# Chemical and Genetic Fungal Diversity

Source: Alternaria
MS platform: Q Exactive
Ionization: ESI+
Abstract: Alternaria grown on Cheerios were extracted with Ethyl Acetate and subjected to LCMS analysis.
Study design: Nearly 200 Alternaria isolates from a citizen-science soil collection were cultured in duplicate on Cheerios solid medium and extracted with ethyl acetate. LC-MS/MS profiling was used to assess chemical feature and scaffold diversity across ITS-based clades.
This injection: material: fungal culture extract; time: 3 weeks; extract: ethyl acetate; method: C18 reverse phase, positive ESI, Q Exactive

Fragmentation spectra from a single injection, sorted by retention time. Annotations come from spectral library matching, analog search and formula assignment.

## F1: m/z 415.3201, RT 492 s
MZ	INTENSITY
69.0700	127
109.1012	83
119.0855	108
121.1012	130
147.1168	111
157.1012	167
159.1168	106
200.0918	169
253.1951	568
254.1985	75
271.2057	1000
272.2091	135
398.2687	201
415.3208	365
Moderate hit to diosgenin, CC1CCC2(OC1)OC1CC3C4CC=C5CC(O)CCC5(C)C4CCC3(C)C1C2C; C27H42O3 as [M+H]+. The formula is firmer than the structure.
Assigned peaks: 415.3208 C27H43O3+ (precursor) | 271.2057 C19H27O+ | 253.1951 C19H25+ | 159.1168 C12H15+ | 157.1012 C12H13+ | 147.1168 C11H15+ | 121.1012 C9H13+ | 119.0855 C9H11+ | 109.1012 C8H13+

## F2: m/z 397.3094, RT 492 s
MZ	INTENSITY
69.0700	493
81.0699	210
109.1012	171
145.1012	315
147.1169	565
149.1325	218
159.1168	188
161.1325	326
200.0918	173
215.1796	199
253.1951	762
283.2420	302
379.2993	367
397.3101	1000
Ion formula C27H41O2+; adduct and structure open. (p = 1.00).
Assigned peaks: 397.3101 C27H41O2+ (precursor) | 379.2993 C27H39O+ | 283.2420 C21H31+ | 253.1951 C19H25+ | 215.1796 C16H23+ | 161.1325 C12H17+ | 159.1168 C12H15+ | 149.1325 C11H17+ | 147.1169 C11H15+ | 145.1012 C11H13+ | 109.1012 C8H13+ | 81.0699 C6H9+ | 69.0700 C5H9+

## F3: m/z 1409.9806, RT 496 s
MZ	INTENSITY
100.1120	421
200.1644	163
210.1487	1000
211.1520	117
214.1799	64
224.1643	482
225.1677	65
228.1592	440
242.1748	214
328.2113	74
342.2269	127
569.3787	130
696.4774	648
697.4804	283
Unassigned.

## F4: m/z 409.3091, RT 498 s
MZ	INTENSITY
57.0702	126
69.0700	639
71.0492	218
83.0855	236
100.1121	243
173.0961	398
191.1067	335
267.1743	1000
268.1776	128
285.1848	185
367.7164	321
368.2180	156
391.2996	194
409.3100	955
Ion formula C28H41O2+; adduct and structure open. (p = 1.00).
Assigned peaks: 409.3100 C28H41O2+ (precursor) | 391.2996 C28H39O+ | 285.1848 C19H25O2+ | 267.1743 C19H23O+ | 191.1067 C12H15O2+ | 173.0961 C12H13O+ | 83.0855 C6H11+ | 71.0492 C4H7O+ | 69.0700 C5H9+ | 57.0702 C4H9+

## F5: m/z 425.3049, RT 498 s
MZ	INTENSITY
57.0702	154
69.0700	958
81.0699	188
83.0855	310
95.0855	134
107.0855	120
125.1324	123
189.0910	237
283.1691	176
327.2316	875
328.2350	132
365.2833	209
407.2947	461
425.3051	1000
Ion formula C28H41O3+; adduct and structure open. (p = 1.00).
Assigned peaks: 425.3051 C28H41O3+ (precursor) | 407.2947 C28H39O2+ | 365.2833 C26H37O+ | 327.2316 C22H31O2+ | 283.1691 C19H23O2+ | 189.0910 C12H13O2+ | 125.1324 C9H17+ | 107.0855 C8H11+ | 95.0855 C7H11+ | 83.0855 C6H11+ | 81.0699 C6H9+ | 69.0700 C5H9+ | 57.0702 C4H9+

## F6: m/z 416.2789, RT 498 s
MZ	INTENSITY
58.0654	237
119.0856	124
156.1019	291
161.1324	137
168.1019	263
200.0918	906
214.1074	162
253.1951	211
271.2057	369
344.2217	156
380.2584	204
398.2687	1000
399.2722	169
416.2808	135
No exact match. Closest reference: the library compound, CCC(C)c1c(O)c(C(=O)C2C3C(C)CC(C)CC3C=CC2C2(C)OC2C)c(O)n1C ([M+H]+ 430.2952), shifted by -14.0157 (-CH2). 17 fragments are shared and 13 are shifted. Likely C25H37NO4, observed as [M+H]+. The formula is firmer than the structure.
Assigned peaks: 416.2808 C25H38NO4+ (precursor) | 398.2687 C25H36NO3+ | 380.2584 C25H34NO2+ | 344.2217 C21H30NO3+ | 214.1074 C10H16NO4+ | 200.0918 C9H14NO4+ | 168.1019 C9H14NO2+ | 161.1324 C12H17+ | 156.1019 C8H14NO2+ | 119.0856 C9H11+

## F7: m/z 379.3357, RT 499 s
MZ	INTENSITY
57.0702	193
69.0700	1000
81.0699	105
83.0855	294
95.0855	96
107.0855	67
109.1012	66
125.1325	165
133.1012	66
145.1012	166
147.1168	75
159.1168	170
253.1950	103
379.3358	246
Ion formula C28H43+; adduct and structure open. (p = 1.00).
Assigned peaks: 379.3358 C28H43+ (precursor) | 253.1950 C19H25+ | 159.1168 C12H15+ | 147.1168 C11H15+ | 145.1012 C11H13+ | 133.1012 C10H13+ | 125.1325 C9H17+ | 109.1012 C8H13+ | 107.0855 C8H11+ | 95.0855 C7H11+ | 83.0855 C6H11+ | 81.0699 C6H9+ | 69.0700 C5H9+ | 57.0702 C4H9+
Candidates, with the chance of each: 0.26 Ergosterol, CC(C)C(C)C=CC(C)C1CCC2C3=CC=C4CC(O)CCC4(C)C3CCC21C as [M+H-H2O]+ | 0.08 CC(C)C(C)C=CC(C)C1CCC2C3C(O)C=C4CC(O)CCC4(C)C3CCC12C as [M+H-2H2O]+ | 0.04 CC1=C(C=CC2=CCCC3(C)C2CCC3C(C)C=CC(C)C(C)C)CC(O)CC1 as [M+H-H2O]+ | 0.03 ergosta-7,22-diene-3beta,6beta-diol, CC(C)C(C)C=CC(C)C1CCC2C3=CC(O)C4CC(O)CCC4(C)C3CCC21C as [M+H-2H2O]+ | 0.59 not listed

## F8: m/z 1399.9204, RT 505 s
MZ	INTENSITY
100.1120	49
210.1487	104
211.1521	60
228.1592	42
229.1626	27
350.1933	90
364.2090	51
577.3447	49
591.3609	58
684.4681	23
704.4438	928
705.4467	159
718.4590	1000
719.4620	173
Not annotated.

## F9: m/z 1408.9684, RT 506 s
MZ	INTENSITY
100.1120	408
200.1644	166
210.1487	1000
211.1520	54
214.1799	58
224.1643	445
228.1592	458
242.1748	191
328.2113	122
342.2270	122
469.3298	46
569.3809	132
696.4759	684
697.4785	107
Unassigned.

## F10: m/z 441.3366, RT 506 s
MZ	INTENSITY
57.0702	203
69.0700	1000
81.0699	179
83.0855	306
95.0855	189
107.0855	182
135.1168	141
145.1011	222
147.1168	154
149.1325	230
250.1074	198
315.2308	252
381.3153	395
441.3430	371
Ion formula C29H45O3+; adduct and structure open. Likely class: Steroids and steroid derivatives. (p = 0.99).
Assigned peaks: 381.3153 C27H41O+ | 315.2308 C21H31O2+ | 149.1325 C11H17+ | 147.1168 C11H15+ | 145.1011 C11H13+ | 135.1168 C10H15+ | 107.0855 C8H11+ | 95.0855 C7H11+ | 83.0855 C6H11+ | 81.0699 C6H9+ | 69.0700 C5H9+ | 57.0702 C4H9+

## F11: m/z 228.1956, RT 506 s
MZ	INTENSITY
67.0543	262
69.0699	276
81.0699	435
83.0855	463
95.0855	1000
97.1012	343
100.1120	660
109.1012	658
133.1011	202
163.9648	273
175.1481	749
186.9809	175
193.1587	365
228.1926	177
Ion formula C13H26NO2+; adduct and structure open. (p = 1.00).
Assigned peaks: 193.1587 C13H21O+ | 175.1481 C13H19+ | 133.1011 C10H13+ | 109.1012 C8H13+ | 100.1120 C6H14N+ | 97.1012 C7H13+ | 95.0855 C7H11+ | 83.0855 C6H11+ | 81.0699 C6H9+ | 69.0699 C5H9+ | 67.0543 C5H7+

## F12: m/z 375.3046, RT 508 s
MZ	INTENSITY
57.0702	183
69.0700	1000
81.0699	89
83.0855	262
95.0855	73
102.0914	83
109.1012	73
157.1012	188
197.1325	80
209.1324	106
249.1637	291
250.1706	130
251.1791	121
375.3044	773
Ion formula C28H39+; adduct and structure open. (p = 1.00).
Assigned peaks: 375.3044 C28H39+ (precursor) | 251.1791 C19H23+ | 250.1706 C19H22+• | 249.1637 C19H21+ | 209.1324 C16H17+ | 197.1325 C15H17+ | 157.1012 C12H13+ | 109.1012 C8H13+ | 95.0855 C7H11+ | 83.0855 C6H11+ | 81.0699 C6H9+ | 69.0700 C5H9+ | 57.0702 C4H9+

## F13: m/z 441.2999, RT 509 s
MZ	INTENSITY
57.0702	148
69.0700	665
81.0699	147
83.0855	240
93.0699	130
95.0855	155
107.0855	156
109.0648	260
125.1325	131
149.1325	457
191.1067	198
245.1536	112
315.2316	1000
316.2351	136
Best ion formula, uncertain: C28H41O4+. (p = 0.88).
Assigned peaks: 315.2316 C21H31O2+ | 245.1536 C16H21O2+ | 191.1067 C12H15O2+ | 149.1325 C11H17+ | 125.1325 C9H17+ | 109.0648 C7H9O+ | 107.0855 C8H11+ | 95.0855 C7H11+ | 93.0699 C7H9+ | 83.0855 C6H11+ | 81.0699 C6H9+ | 69.0700 C5H9+ | 57.0702 C4H9+

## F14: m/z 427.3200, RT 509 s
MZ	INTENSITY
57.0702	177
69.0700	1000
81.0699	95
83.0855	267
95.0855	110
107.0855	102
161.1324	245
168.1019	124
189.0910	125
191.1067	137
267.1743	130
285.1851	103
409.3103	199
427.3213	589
Ion formula C28H43O3+; adduct and structure open. (p = 1.00).
Assigned peaks: 427.3213 C28H43O3+ (precursor) | 409.3103 C28H41O2+ | 285.1851 C19H25O2+ | 267.1743 C19H23O+ | 191.1067 C12H15O2+ | 189.0910 C12H13O2+ | 161.1324 C12H17+ | 107.0855 C8H11+ | 95.0855 C7H11+ | 83.0855 C6H11+ | 81.0699 C6H9+ | 69.0700 C5H9+ | 57.0702 C4H9+

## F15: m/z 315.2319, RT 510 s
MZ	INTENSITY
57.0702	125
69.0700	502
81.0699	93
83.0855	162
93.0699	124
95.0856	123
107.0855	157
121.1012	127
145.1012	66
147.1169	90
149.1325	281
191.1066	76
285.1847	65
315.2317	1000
Ion formula C21H31O2+; adduct and structure open. (p = 1.00).
Assigned peaks: 315.2317 C21H31O2+ (precursor) | 285.1847 C19H25O2+ | 191.1066 C12H15O2+ | 149.1325 C11H17+ | 147.1169 C11H15+ | 145.1012 C11H13+ | 121.1012 C9H13+ | 107.0855 C8H11+ | 95.0856 C7H11+ | 93.0699 C7H9+ | 83.0855 C6H11+ | 81.0699 C6H9+ | 69.0700 C5H9+ | 57.0702 C4H9+

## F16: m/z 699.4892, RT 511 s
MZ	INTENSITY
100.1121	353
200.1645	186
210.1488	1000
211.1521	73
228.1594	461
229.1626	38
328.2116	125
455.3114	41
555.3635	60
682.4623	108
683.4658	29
Putatively Enniatin A (C36H63N3O9, [M+NH4]+): CCC(C)C1C(=O)OC(C(C)C)C(=O)N(C)C(C(C)CC)C(=O)OC(C(C)C)C(=O)N(C)C(C(C)CC)C(=O)OC(C(C)C)C(=O)N1C Regioisomers cannot be ruled out by MS2.
Assigned peaks: 682.4623 C36H64N3O9+ | 555.3635 C29H51N2O8+ | 455.3114 C24H43N2O6+ | 328.2116 C17H30NO5+ | 228.1594 C12H22NO3+ | 210.1488 C12H20NO2+ | 200.1645 C11H22NO2+ | 100.1121 C6H14N+

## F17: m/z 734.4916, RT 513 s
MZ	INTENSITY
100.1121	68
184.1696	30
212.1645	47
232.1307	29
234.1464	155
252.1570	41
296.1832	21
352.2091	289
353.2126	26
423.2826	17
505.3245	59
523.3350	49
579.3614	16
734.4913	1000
No confident match or formula.

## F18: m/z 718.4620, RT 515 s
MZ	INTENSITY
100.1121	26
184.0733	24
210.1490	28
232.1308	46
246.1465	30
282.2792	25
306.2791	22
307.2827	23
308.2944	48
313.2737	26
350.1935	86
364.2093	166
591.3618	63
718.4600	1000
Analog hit: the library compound | CCC(C)C1C(=O)OC(C(C)C)C(=O)N(C)C(C(C)C)C(=O)OC(C(C)C)C(=O)N(C)C(C(C)C)C(=O)OC(CC(C)C)C(=O)N1C | [M+Na]+ | delta +28.0313 | +C2H4. (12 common, 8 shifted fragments) Likely C37H65N3O9, observed as [M+Na]+. Treat the relationship as a lead only.
Assigned peaks: 718.4600 C37H65N3NaO9+ (precursor) | 246.1465 C13H21NNaO2+ | 232.1308 C12H19NNaO2+ | 210.1490 C12H20NO2+ | 100.1121 C6H14N+

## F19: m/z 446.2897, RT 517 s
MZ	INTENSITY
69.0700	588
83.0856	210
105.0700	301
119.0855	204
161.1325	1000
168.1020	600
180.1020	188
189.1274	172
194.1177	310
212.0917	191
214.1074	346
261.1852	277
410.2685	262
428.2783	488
Ion formula C26H40NO5+; adduct and structure open. (p = 0.96).
Assigned peaks: 428.2783 C26H38NO4+ | 410.2685 C26H36NO3+ | 261.1852 C17H25O2+ | 214.1074 C10H16NO4+ | 212.0917 C10H14NO4+ | 194.1177 C11H16NO2+ | 189.1274 C13H17O+ | 180.1020 C10H14NO2+ | 168.1020 C9H14NO2+ | 161.1325 C12H17+ | 119.0855 C9H11+ | 105.0700 C8H9+ | 83.0856 C6H11+ | 69.0700 C5H9+

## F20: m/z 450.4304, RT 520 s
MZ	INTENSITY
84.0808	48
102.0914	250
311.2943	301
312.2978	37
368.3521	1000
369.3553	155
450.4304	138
Ion formula C29H56NO2+; adduct and structure open. (p = 0.97).
Assigned peaks: 450.4304 C29H56NO2+ (precursor) | 368.3521 C23H46NO2+ | 311.2943 C20H39O2+ | 102.0914 C5H12NO+ | 84.0808 C5H10N+

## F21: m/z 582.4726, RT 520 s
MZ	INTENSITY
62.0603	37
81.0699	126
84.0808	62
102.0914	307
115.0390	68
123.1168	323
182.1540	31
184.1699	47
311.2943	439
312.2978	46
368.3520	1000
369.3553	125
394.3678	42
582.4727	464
Ion formula C34H64NO6+; adduct and structure open. (p = 0.93).
Assigned peaks: 582.4727 C34H64NO6+ (precursor) | 394.3678 C25H48NO2+ | 368.3520 C23H46NO2+ | 311.2943 C20H39O2+ | 184.1699 C11H22NO+ | 123.1168 C9H15+ | 115.0390 C5H7O3+ | 102.0914 C5H12NO+ | 84.0808 C5H10N+ | 81.0699 C6H9+

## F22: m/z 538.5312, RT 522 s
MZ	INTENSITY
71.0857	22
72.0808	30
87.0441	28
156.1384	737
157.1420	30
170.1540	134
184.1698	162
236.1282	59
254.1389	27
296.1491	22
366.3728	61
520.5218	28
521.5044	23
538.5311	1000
C33H68N3O2+; most likely C33H67N3O2 as [M+H]+. No structure assigned. Likely class: Fatty Acyls. (p = 0.85).
Assigned peaks: 538.5311 C33H68N3O2+ (precursor) | 366.3728 C24H48NO+ | 184.1698 C11H22NO+ | 170.1540 C10H20NO+ | 156.1384 C9H18NO+ | 72.0808 C4H10N+

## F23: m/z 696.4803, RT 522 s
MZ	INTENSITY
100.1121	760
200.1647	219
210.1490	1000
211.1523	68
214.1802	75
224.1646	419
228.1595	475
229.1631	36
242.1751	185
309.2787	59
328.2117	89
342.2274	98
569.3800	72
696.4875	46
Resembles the [M+H]+ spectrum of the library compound (CCC(C)C1C(=O)OC(C(C)C)C(=O)N(C)C(C(C)C)C(=O)OC(C(C)C)C(=O)N(C)C(C(C)C)C(=O)OC(CC(C)C)C(=O)N1C, m/z 668.4481); the precursor differs by +C2H4. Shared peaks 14, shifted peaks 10. Likely C37H65N3O9, observed as [M+H]+.
Assigned peaks: 696.4875 C37H66N3O9+ (precursor) | 569.3800 C30H53N2O8+ | 342.2274 C18H32NO5+ | 328.2117 C17H30NO5+ | 242.1751 C13H24NO3+ | 228.1595 C12H22NO3+ | 224.1646 C13H22NO2+ | 214.1802 C12H24NO2+ | 210.1490 C12H20NO2+ | 200.1647 C11H22NO2+ | 100.1121 C6H14N+

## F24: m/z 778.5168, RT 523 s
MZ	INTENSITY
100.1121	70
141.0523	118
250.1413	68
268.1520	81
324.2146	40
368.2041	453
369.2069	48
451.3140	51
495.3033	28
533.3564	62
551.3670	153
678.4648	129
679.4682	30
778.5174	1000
Unknown.

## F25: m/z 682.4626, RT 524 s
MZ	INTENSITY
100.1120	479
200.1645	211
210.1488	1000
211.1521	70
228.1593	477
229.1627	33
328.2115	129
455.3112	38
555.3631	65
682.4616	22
Enniatin A, C36H63N3O9, [M+H]+, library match (level 2). SMILES CCC(C)C1C(=O)OC(C(C)C)C(=O)N(C)C(C(C)CC)C(=O)OC(C(C)C)C(=O)N(C)C(C(C)CC)C(=O)OC(C(C)C)C(=O)N1C Isomers are not excluded.
Assigned peaks: 682.4616 C36H64N3O9+ (precursor) | 555.3631 C29H51N2O8+ | 455.3112 C24H43N2O6+ | 328.2115 C17H30NO5+ | 228.1593 C12H22NO3+ | 210.1488 C12H20NO2+ | 200.1645 C11H22NO2+ | 100.1120 C6H14N+

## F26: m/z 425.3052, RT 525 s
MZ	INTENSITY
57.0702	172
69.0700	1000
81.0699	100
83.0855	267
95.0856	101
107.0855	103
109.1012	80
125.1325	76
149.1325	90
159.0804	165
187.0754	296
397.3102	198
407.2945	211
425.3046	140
Ion formula C28H41O3+; adduct and structure open. (p = 0.99).
Assigned peaks: 425.3046 C28H41O3+ (precursor) | 407.2945 C28H39O2+ | 397.3102 C27H41O2+ | 187.0754 C12H11O2+ | 159.0804 C11H11O+ | 149.1325 C11H17+ | 125.1325 C9H17+ | 109.1012 C8H13+ | 107.0855 C8H11+ | 95.0856 C7H11+ | 83.0855 C6H11+ | 81.0699 C6H9+ | 69.0700 C5H9+ | 57.0702 C4H9+

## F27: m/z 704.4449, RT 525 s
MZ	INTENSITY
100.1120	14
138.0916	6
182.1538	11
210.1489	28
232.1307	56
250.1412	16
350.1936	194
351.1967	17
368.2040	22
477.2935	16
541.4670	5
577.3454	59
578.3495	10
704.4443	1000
Neutral formula C36H63N3O9 ([M+Na]+); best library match Enniatin A, SMILES CCC(C)C1C(=O)OC(C(C)C)C(=O)N(C)C(C(C)CC)C(=O)OC(C(C)C)C(=O)N(C)C(C(C)CC)C(=O)OC(C(C)C)C(=O)N1C. Regioisomers cannot be ruled out by MS2.
Assigned peaks: 704.4443 C36H63N3NaO9+ (precursor) | 577.3454 C29H50N2NaO8+ | 477.2935 C24H42N2NaO6+ | 250.1412 C12H21NNaO3+ | 232.1307 C12H19NNaO2+ | 210.1489 C12H20NO2+ | 182.1538 C11H20NO+ | 100.1120 C6H14N+

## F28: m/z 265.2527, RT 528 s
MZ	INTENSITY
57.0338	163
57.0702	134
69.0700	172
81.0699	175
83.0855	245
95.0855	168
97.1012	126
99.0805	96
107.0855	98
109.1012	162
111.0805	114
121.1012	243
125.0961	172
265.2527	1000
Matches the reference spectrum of FA 18:1: C18H34O2, ion [M+H-H2O]+.
Assigned peaks: 265.2527 C18H33O+ (precursor) | 125.0961 C8H13O+ | 121.1012 C9H13+ | 111.0805 C7H11O+ | 109.1012 C8H13+ | 107.0855 C8H11+ | 99.0805 C6H11O+ | 97.1012 C7H13+ | 95.0855 C7H11+ | 83.0855 C6H11+ | 81.0699 C6H9+ | 69.0700 C5H9+ | 57.0702 C4H9+ | 57.0338 C3H5O+

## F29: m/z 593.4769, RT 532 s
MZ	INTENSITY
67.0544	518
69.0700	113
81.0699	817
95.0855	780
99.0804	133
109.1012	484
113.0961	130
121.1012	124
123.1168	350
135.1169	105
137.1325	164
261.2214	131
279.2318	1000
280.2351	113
Ion formula C36H65O6+; adduct and structure open. (p = 0.99).
Assigned peaks: 279.2318 C18H31O2+ | 261.2214 C18H29O+ | 137.1325 C10H17+ | 135.1169 C10H15+ | 123.1168 C9H15+ | 121.1012 C9H13+ | 113.0961 C7H13O+ | 109.1012 C8H13+ | 99.0804 C6H11O+ | 95.0855 C7H11+ | 81.0699 C6H9+ | 69.0700 C5H9+ | 67.0544 C5H7+

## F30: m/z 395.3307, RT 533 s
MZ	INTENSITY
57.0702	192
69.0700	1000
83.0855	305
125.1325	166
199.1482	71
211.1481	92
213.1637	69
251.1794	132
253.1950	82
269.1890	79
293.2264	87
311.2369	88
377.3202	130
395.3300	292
Ion formula C28H43O+; adduct and structure open. Likely class: Steroids and steroid derivatives. (p = 1.00).
Assigned peaks: 395.3300 C28H43O+ (precursor) | 377.3202 C28H41+ | 311.2369 C22H31O+ | 293.2264 C22H29+ | 269.1890 C19H25O+ | 253.1950 C19H25+ | 251.1794 C19H23+ | 213.1637 C16H21+ | 211.1481 C16H19+ | 199.1482 C15H19+ | 125.1325 C9H17+ | 83.0855 C6H11+ | 69.0700 C5H9+ | 57.0702 C4H9+
